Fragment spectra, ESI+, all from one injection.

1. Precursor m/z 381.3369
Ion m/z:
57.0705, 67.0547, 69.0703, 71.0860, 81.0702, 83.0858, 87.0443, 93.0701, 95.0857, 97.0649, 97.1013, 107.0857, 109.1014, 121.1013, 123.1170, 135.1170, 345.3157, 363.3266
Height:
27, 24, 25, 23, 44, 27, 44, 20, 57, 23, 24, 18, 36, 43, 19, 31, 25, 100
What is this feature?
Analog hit: FA 18:2;O | [M+H]+ | delta +84.0939 | +C6H12. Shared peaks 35, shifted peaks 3. Ion C24H45O3+, neutral C24H44O3. Suggests C6H12 more (longer chain). The scaffold is a hypothesis. RT = 5.8 min.
Peak formulas, by exact mass: 363.3266 C24H43O2+ (loss of H2O); 345.3157 C24H41O+ (loss of 2 H2O); 135.1170 C10H15+; 123.1170 C9H15+; 109.1014 C8H13+; 107.0857 C8H11+; 97.1013 C7H13+; 97.0649 C6H9O+; 95.0857 C7H11+; 93.0701 C7H9+; 83.0858 C6H11+; 81.0702 C6H9+; 71.0860 C5H11+; 69.0703 C5H9+; 67.0547 C5H7+; 57.0705 C4H9+

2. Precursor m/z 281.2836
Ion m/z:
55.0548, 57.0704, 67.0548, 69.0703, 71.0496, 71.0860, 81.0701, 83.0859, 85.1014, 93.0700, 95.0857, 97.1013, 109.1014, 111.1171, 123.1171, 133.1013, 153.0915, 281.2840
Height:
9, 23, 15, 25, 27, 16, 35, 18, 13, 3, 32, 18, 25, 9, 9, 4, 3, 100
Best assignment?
Ion formula C19H37O+; adduct and structure open. (p = 1.00). RT = 5.8 min.
Peak formulas, by exact mass: 281.2840 C19H37O+ precursor; 123.1171 C9H15+ (loss of C10H22O); 111.1171 C8H15+ (loss of C11H22O); 109.1014 C8H13+ (loss of C11H24O); 97.1013 C7H13+ (loss of C12H24O); 95.0857 C7H11+ (loss of C12H26O); 93.0700 C7H9+ (loss of C12H28O); 85.1014 C6H13+ (loss of C13H24O); 83.0859 C6H11+ (loss of C13H26O); 81.0701 C6H9+; 71.0860 C5H11+; 71.0496 C4H7O+; 69.0703 C5H9+; 67.0548 C5H7+; 57.0704 C4H9+; 55.0548 C4H7+

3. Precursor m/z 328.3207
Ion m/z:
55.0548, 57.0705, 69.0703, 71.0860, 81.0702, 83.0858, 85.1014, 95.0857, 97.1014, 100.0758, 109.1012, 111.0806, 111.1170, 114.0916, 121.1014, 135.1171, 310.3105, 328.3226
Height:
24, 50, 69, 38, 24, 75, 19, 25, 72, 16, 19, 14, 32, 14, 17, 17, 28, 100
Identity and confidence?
Ion formula C20H42NO2+; adduct and structure open. (p = 1.00). RT = 5.9 min.
Peak formulas, by exact mass: 328.3226 C20H42NO2+ precursor; 310.3105 C20H40NO+ (loss of H2O); 135.1171 C10H15+ (loss of C10H27NO2); 114.0916 C6H12NO+; 111.1170 C8H15+; 111.0806 C7H11O+; 109.1012 C8H13+; 100.0758 C5H10NO+; 97.1014 C7H13+; 95.0857 C7H11+; 85.1014 C6H13+; 83.0858 C6H11+; 81.0702 C6H9+; 71.0860 C5H11+; 69.0703 C5H9+; 57.0705 C4H9+; 55.0548 C4H7+

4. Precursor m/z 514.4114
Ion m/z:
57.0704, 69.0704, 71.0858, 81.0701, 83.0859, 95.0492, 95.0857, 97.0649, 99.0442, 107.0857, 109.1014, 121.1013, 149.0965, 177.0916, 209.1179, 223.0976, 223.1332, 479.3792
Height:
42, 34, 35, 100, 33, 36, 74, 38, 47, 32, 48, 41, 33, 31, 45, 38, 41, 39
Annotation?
Likely formula C29H52O6 ([M+NH4]+, ion C29H56NO6+). (p = 0.98). RT = 5.9 min.
Peak formulas, by exact mass: 223.1332 C13H19O3+; 223.0976 C12H15O4+; 209.1179 C12H17O3+; 177.0916 C11H13O2+; 149.0965 C10H13O+; 109.1014 C8H13+; 107.0857 C8H11+; 99.0442 C5H7O2+; 97.0649 C6H9O+; 95.0857 C7H11+; 95.0492 C6H7O+; 83.0859 C6H11+; 81.0701 C6H9+; 71.0858 C5H11+; 69.0704 C5H9+; 57.0704 C4H9+

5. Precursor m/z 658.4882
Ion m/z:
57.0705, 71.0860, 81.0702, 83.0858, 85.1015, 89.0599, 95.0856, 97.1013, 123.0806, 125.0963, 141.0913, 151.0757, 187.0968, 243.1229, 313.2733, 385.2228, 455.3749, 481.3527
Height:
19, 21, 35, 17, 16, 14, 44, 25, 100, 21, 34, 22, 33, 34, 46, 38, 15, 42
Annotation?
Likely formula C36H64O9 ([M+NH4]+, ion C36H68NO9+). (p = 0.97). RT = 5.9 min.
Peak formulas, by exact mass: 481.3527 C28H49O6+ (loss of C8H19NO3); 455.3749 C27H51O5+; 385.2228 C20H33O7+; 313.2733 C19H37O3+; 243.1229 C12H19O5+; 187.0968 C9H15O4+; 151.0757 C9H11O2+; 141.0913 C8H13O2+; 97.1013 C7H13+; 95.0856 C7H11+; 85.1015 C6H13+; 83.0858 C6H11+; 81.0702 C6H9+; 71.0860 C5H11+; 57.0705 C4H9+

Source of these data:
Species: Homo sapiens
Mass spectrometer: Q Exactive
This injection: clinical group: healthy; material: vagina; method: C18 positive ESI, Q Exactive; extract: ethanol-water (9:1)
Dataset: Amerindians UrbanizationGradient
Tags: feces, urine, skin, urban
